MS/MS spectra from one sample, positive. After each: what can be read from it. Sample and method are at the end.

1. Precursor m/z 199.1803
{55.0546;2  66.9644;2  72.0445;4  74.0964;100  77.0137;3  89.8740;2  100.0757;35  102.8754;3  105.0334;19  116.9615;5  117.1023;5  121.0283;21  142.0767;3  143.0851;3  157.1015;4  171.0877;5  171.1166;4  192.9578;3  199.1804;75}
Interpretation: Ion C11H23N2O+, likely [M+H]+ of C11H22N2O; structure open. Class: Organic carbonic acids and derivatives. RT = 13.4 min.
Candidates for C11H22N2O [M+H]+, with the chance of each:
  3-cyclohexyl-1,1-diethylurea, CCN(CC)C(=O)NC1CCCCC1: 0.20
  none of these: 0.80
Peak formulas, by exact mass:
  199.1804 C11H23N2O+ precursor
  117.1023 C5H13N2O+
  100.0757 C5H10NO+
  74.0964 C4H12N+
  72.0445 C3H6NO+

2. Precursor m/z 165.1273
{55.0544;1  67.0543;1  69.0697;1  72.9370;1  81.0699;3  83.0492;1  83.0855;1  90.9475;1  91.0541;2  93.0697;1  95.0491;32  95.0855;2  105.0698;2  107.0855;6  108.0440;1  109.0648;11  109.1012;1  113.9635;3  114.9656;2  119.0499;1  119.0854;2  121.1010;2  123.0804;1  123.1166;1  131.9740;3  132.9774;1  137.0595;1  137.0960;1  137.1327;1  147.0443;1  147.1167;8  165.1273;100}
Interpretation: The ion is C11H17O+. RT = 13.4 min.
Peak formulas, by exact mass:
  165.1273 C11H17O+ precursor
  147.1167 C11H15+
  123.1166 C9H15+
  121.1010 C9H13+
  119.0854 C9H11+
  109.0648 C7H9O+
  107.0855 C8H11+
  105.0698 C8H9+
  95.0855 C7H11+
  95.0491 C6H7O+
  91.0541 C7H7+
  83.0855 C6H11+
  81.0699 C6H9+

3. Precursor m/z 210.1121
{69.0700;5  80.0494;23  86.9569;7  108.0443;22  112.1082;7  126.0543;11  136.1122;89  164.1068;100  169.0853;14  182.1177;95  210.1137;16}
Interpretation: Ion C11H16NO3+, likely [M+H]+ of C11H15NO3; structure open. Class: Carboxylic acids and derivatives. RT = 13.4 min.
Candidates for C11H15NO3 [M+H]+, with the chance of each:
  2-(2-formylpyrrol-1-yl)-4-methylpentanoic acid, CC(C)CC(C(=O)O)n1cccc1C=O: 0.24
  2-(2-formylpyrrol-1-yl)-3-methylpentanoic acid, CCC(C)C(C(=O)O)n1cccc1C=O: 0.15
  6-(5-formyl-1H-pyrrol-2-yl)hexanoic acid, O=Cc1ccc(CCCCCC(=O)O)[nH]1: 0.05
  none of these: 0.56
Peak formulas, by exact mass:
  210.1137 C11H16NO3+ precursor
  182.1177 C10H16NO2+
  169.0853 C9H13O3+
  164.1068 C10H14NO+
  136.1122 C9H14N+
  126.0543 C6H8NO2+
  108.0443 C6H6NO+
  80.0494 C5H6N+
  69.0700 C5H9+

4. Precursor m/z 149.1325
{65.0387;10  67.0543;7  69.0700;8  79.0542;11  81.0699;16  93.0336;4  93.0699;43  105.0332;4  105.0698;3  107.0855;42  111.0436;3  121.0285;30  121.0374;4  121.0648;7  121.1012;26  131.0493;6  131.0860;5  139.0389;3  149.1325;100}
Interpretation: The ion is C11H17+. RT = 13.4 min.
Peak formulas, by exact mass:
  149.1325 C11H17+ precursor
  121.1012 C9H13+
  107.0855 C8H11+
  105.0698 C8H9+
  93.0699 C7H9+
  81.0699 C6H9+
  79.0542 C6H7+
  69.0700 C5H9+
  67.0543 C5H7+
  65.0387 C5H5+

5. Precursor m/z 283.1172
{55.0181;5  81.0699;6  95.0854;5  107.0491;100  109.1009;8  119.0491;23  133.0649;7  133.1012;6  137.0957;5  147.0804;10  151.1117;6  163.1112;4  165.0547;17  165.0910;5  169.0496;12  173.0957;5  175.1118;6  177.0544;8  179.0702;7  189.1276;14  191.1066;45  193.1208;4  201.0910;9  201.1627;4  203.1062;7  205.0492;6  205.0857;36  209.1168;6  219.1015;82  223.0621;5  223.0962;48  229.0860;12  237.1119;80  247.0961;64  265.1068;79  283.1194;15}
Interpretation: Ion C14H19O6+, likely [M+H]+ of C14H18O6; structure open. RT = 13.5 min.
Peak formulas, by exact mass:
  283.1194 C14H19O6+ precursor
  265.1068 C14H17O5+
  247.0961 C14H15O4+
  237.1119 C13H17O4+
  229.0860 C14H13O3+
  223.0962 C12H15O4+
  219.1015 C13H15O3+
  209.1168 C12H17O3+
  205.0857 C12H13O3+
  205.0492 C11H9O4+
  203.1062 C13H15O2+
  201.0910 C13H13O2+
  191.1066 C12H15O2+
  179.0702 C10H11O3+
  177.0544 C10H9O3+
  175.1118 C12H15O+
  173.0957 C12H13O+
  169.0496 C8H9O4+
  165.0910 C10H13O2+
  165.0547 C9H9O3+
  163.1112 C11H15O+
  151.1117 C10H15O+
  147.0804 C10H11O+
  137.0957 C9H13O+
  133.1012 C10H13+
  133.0649 C9H9O+
  119.0491 C8H7O+
  109.1009 C8H13+
  107.0491 C7H7O+
  95.0854 C7H11+
  81.0699 C6H9+
  55.0181 C3H3O+

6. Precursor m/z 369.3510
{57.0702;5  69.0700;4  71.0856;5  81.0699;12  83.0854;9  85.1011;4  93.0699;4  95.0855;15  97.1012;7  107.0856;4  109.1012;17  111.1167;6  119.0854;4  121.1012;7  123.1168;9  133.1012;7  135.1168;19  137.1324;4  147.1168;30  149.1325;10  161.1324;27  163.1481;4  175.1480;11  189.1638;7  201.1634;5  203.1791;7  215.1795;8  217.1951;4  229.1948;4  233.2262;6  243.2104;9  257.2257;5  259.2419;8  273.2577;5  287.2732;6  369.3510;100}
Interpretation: The ion is C27H45+. Class: Steroids and steroid derivatives. RT = 13.5 min.
Peak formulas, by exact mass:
  369.3510 C27H45+ precursor
  287.2732 C21H35+
  273.2577 C20H33+
  259.2419 C19H31+
  257.2257 C19H29+
  243.2104 C18H27+
  233.2262 C17H29+
  229.1948 C17H25+
  217.1951 C16H25+
  215.1795 C16H23+
  203.1791 C15H23+
  201.1634 C15H21+
  189.1638 C14H21+
  175.1480 C13H19+
  163.1481 C12H19+
  161.1324 C12H17+
  149.1325 C11H17+
  147.1168 C11H15+
  137.1324 C10H17+
  135.1168 C10H15+
  133.1012 C10H13+
  123.1168 C9H15+
  121.1012 C9H13+
  119.0854 C9H11+
  111.1167 C8H15+
  109.1012 C8H13+
  107.0856 C8H11+
  97.1012 C7H13+
  95.0855 C7H11+
  93.0699 C7H9+
  85.1011 C6H13+
  83.0854 C6H11+
  81.0699 C6H9+
  71.0856 C5H11+
  69.0700 C5H9+
  57.0702 C4H9+

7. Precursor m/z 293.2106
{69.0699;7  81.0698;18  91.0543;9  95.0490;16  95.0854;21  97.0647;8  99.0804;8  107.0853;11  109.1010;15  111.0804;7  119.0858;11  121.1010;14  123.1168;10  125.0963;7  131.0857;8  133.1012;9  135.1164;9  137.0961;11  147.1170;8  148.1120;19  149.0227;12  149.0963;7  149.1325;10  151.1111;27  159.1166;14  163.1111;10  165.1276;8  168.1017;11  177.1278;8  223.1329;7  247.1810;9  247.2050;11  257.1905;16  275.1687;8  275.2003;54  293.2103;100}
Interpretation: The ion is C18H29O3+. RT = 13.5 min.
Peak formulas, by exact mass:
  293.2103 C18H29O3+ precursor
  275.2003 C18H27O2+
  257.1905 C18H25O+
  247.2050 C17H27O+
  223.1329 C13H19O3+
  177.1278 C12H17O+
  165.1276 C11H17O+
  163.1111 C11H15O+
  159.1166 C12H15+
  151.1111 C10H15O+
  149.1325 C11H17+
  149.0963 C10H13O+
  147.1170 C11H15+
  137.0961 C9H13O+
  135.1164 C10H15+
  133.1012 C10H13+
  131.0857 C10H11+
  125.0963 C8H13O+
  123.1168 C9H15+
  121.1010 C9H13+
  119.0858 C9H11+
  111.0804 C7H11O+
  109.1010 C8H13+
  107.0853 C8H11+
  99.0804 C6H11O+
  97.0647 C6H9O+
  95.0854 C7H11+
  95.0490 C6H7O+
  91.0543 C7H7+
  81.0698 C6H9+
  69.0699 C5H9+

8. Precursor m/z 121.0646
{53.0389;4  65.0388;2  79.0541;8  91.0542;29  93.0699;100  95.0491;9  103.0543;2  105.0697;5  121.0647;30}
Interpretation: The ion is C8H9O+. Class: Benzene and substituted derivatives. RT = 13.5 min.
Peak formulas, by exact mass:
  121.0647 C8H9O+ precursor
  95.0491 C6H7O+
  93.0699 C7H9+
  91.0542 C7H7+
  79.0541 C6H7+
  53.0389 C4H5+

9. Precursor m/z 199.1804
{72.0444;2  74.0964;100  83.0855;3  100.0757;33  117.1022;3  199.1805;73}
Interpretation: Ion C11H23N2O+, likely [M+H]+ of C11H22N2O; structure open. Class: Organic carbonic acids and derivatives. RT = 13.5 min.
Candidates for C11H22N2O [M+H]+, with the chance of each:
  3-cyclohexyl-1,1-diethylurea, CCN(CC)C(=O)NC1CCCCC1: 0.20
  none of these: 0.80
Peak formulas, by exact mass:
  199.1805 C11H23N2O+ precursor
  100.0757 C5H10NO+
  74.0964 C4H12N+

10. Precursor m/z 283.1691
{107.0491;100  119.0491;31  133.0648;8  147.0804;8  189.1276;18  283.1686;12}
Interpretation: The ion is C19H23O2+. RT = 13.6 min.
Peak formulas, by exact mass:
  283.1686 C19H23O2+ precursor
  189.1276 C13H17O+
  147.0804 C10H11O+
  133.0648 C9H9O+
  119.0491 C8H7O+
  107.0491 C7H7O+

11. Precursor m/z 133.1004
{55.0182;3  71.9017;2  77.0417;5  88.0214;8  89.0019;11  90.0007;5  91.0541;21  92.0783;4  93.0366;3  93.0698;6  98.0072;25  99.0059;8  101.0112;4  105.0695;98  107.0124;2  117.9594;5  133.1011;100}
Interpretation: The ion is C10H13+. RT = 13.6 min.
Peak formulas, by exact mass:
  133.1011 C10H13+ precursor
  105.0695 C8H9+
  93.0698 C7H9+
  91.0541 C7H7+

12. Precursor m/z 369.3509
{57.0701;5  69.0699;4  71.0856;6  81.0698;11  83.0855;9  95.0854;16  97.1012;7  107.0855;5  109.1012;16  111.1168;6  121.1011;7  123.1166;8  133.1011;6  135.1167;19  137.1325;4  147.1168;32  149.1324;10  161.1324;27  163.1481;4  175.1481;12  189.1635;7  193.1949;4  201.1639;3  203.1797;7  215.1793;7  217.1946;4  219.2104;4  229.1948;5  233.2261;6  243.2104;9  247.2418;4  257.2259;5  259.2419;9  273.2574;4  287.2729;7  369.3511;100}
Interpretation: The ion is C27H45+. Class: Steroids and steroid derivatives. RT = 13.6 min.
Peak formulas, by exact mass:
  369.3511 C27H45+ precursor
  287.2729 C21H35+
  273.2574 C20H33+
  259.2419 C19H31+
  257.2259 C19H29+
  247.2418 C18H31+
  243.2104 C18H27+
  233.2261 C17H29+
  229.1948 C17H25+
  219.2104 C16H27+
  217.1946 C16H25+
  215.1793 C16H23+
  203.1797 C15H23+
  201.1639 C15H21+
  193.1949 C14H25+
  189.1635 C14H21+
  175.1481 C13H19+
  163.1481 C12H19+
  161.1324 C12H17+
  149.1324 C11H17+
  147.1168 C11H15+
  137.1325 C10H17+
  135.1167 C10H15+
  133.1011 C10H13+
  123.1166 C9H15+
  121.1011 C9H13+
  111.1168 C8H15+
  109.1012 C8H13+
  107.0855 C8H11+
  97.1012 C7H13+
  95.0854 C7H11+
  83.0855 C6H11+
  81.0698 C6H9+
  71.0856 C5H11+
  69.0699 C5H9+
  57.0701 C4H9+

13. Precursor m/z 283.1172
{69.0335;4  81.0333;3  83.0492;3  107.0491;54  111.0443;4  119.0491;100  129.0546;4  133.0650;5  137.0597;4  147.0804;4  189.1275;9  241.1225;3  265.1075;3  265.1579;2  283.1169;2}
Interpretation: Ion C14H19O6+, likely [M+H]+ of C14H18O6; structure open. Class: Benzene and substituted derivatives. RT = 13.6 min.
Peak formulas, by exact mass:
  283.1169 C14H19O6+ precursor
  133.0650 C9H9O+
  119.0491 C8H7O+
  111.0443 C6H7O2+
  107.0491 C7H7O+
  69.0335 C4H5O+

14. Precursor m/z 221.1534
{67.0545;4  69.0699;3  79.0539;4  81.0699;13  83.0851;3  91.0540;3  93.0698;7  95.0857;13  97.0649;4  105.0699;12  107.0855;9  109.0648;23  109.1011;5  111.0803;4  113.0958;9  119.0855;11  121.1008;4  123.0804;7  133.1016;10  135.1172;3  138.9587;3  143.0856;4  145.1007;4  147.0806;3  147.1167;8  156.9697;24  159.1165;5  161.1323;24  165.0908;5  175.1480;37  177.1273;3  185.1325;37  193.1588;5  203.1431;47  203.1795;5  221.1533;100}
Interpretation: The ion is C14H21O2+. RT = 13.6 min.
Peak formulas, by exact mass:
  221.1533 C14H21O2+ precursor
  203.1431 C14H19O+
  193.1588 C13H21O+
  185.1325 C14H17+
  177.1273 C12H17O+
  175.1480 C13H19+
  165.0908 C10H13O2+
  161.1323 C12H17+
  159.1165 C12H15+
  147.1167 C11H15+
  147.0806 C10H11O+
  145.1007 C11H13+
  143.0856 C11H11+
  135.1172 C10H15+
  133.1016 C10H13+
  123.0804 C8H11O+
  121.1008 C9H13+
  119.0855 C9H11+
  113.0958 C7H13O+
  111.0803 C7H11O+
  109.1011 C8H13+
  109.0648 C7H9O+
  107.0855 C8H11+
  105.0699 C8H9+
  97.0649 C6H9O+
  95.0857 C7H11+
  93.0698 C7H9+
  91.0540 C7H7+
  83.0851 C6H11+
  81.0699 C6H9+
  79.0539 C6H7+
  69.0699 C5H9+
  67.0545 C5H7+

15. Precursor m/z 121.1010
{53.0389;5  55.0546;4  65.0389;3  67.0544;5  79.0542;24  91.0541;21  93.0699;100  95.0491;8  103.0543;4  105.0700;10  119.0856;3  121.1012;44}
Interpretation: The ion is C9H13+. RT = 13.7 min.
Peak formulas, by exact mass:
  121.1012 C9H13+ precursor
  105.0700 C8H9+
  93.0699 C7H9+
  91.0541 C7H7+
  79.0542 C6H7+
  67.0544 C5H7+
  53.0389 C4H5+

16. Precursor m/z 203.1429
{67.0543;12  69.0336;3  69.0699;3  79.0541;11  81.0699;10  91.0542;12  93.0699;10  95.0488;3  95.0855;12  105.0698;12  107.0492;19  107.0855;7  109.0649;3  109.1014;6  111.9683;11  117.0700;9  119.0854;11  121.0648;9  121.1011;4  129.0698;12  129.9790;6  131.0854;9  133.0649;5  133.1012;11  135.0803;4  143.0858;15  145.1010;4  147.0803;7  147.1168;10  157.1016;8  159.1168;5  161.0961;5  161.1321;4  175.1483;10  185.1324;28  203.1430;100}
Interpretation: The ion is C14H19O+. Co-elutes with scan 14, which gives this ion as a fragment: possibly formed in the source. RT = 13.7 min.
Peak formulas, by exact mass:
  203.1430 C14H19O+ precursor
  185.1324 C14H17+
  175.1483 C13H19+
  161.1321 C12H17+
  161.0961 C11H13O+
  159.1168 C12H15+
  157.1016 C12H13+
  147.1168 C11H15+
  147.0803 C10H11O+
  145.1010 C11H13+
  143.0858 C11H11+
  135.0803 C9H11O+
  133.1012 C10H13+
  133.0649 C9H9O+
  131.0854 C10H11+
  129.0698 C10H9+
  121.1011 C9H13+
  121.0648 C8H9O+
  119.0854 C9H11+
  117.0700 C9H9+
  109.1014 C8H13+
  109.0649 C7H9O+
  107.0855 C8H11+
  107.0492 C7H7O+
  105.0698 C8H9+
  95.0855 C7H11+
  95.0488 C6H7O+
  93.0699 C7H9+
  91.0542 C7H7+
  81.0699 C6H9+
  79.0541 C6H7+
  69.0699 C5H9+
  69.0336 C4H5O+
  67.0543 C5H7+

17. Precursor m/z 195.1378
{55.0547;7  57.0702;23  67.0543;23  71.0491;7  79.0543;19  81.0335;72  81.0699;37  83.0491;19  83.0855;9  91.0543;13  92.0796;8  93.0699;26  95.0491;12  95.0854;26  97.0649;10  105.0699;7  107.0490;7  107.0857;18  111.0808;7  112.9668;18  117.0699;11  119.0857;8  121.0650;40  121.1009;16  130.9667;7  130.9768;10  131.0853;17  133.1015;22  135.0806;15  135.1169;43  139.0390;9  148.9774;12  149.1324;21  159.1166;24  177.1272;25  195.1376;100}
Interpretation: The ion is C12H19O2+. RT = 13.7 min.
Peak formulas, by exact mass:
  195.1376 C12H19O2+ precursor
  177.1272 C12H17O+
  159.1166 C12H15+
  149.1324 C11H17+
  135.1169 C10H15+
  135.0806 C9H11O+
  133.1015 C10H13+
  131.0853 C10H11+
  121.1009 C9H13+
  121.0650 C8H9O+
  119.0857 C9H11+
  117.0699 C9H9+
  111.0808 C7H11O+
  107.0857 C8H11+
  107.0490 C7H7O+
  105.0699 C8H9+
  97.0649 C6H9O+
  95.0854 C7H11+
  95.0491 C6H7O+
  93.0699 C7H9+
  91.0543 C7H7+
  83.0855 C6H11+
  83.0491 C5H7O+
  81.0699 C6H9+
  81.0335 C5H5O+
  79.0543 C6H7+
  71.0491 C4H7O+
  67.0543 C5H7+
  57.0702 C4H9+
  55.0547 C4H7+

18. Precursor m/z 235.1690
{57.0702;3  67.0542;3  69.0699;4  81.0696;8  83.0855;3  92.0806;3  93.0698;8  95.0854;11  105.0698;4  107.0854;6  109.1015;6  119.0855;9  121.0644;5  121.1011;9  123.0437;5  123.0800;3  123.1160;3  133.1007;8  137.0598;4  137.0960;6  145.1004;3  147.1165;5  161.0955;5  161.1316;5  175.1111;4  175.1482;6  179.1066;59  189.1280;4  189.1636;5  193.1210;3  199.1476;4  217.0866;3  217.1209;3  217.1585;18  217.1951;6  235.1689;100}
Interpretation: Ion C15H23O2+, likely [M+H]+ of C15H22O2; structure open. RT = 13.7 min.
Candidates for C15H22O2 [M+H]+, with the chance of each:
  Valerenic acid, CC(=CC1CCC(C)C2CCC(C)=C12)C(=O)O: 0.46
  3,5-Ditert-butyl-4-hydroxybenzaldehyde, CC(C)(C)c1cc(C=O)cc(C(C)(C)C)c1O: 0.04
  none of these: 0.50
Peak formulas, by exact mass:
  235.1689 C15H23O2+ precursor
  217.1585 C15H21O+
  199.1476 C15H19+
  189.1636 C14H21+
  189.1280 C13H17O+
  179.1066 C11H15O2+
  175.1482 C13H19+
  175.1111 C12H15O+
  161.1316 C12H17+
  161.0955 C11H13O+
  147.1165 C11H15+
  145.1004 C11H13+
  137.0960 C9H13O+
  137.0598 C8H9O2+
  133.1007 C10H13+
  123.1160 C9H15+
  123.0800 C8H11O+
  123.0437 C7H7O2+
  121.1011 C9H13+
  121.0644 C8H9O+
  119.0855 C9H11+
  109.1015 C8H13+
  107.0854 C8H11+
  105.0698 C8H9+
  95.0854 C7H11+
  93.0698 C7H9+
  83.0855 C6H11+
  81.0696 C6H9+
  69.0699 C5H9+
  67.0542 C5H7+
  57.0702 C4H9+

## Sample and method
Species: Homo sapiens
Preparation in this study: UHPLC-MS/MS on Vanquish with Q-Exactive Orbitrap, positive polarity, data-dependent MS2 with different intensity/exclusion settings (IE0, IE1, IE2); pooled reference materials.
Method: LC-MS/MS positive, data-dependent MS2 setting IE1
Material: stool
Treatment: omnivore diet
Extract: lyophilized
Project: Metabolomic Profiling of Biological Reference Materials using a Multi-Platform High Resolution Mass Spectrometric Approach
Keywords: Metabolomics, Biofluid
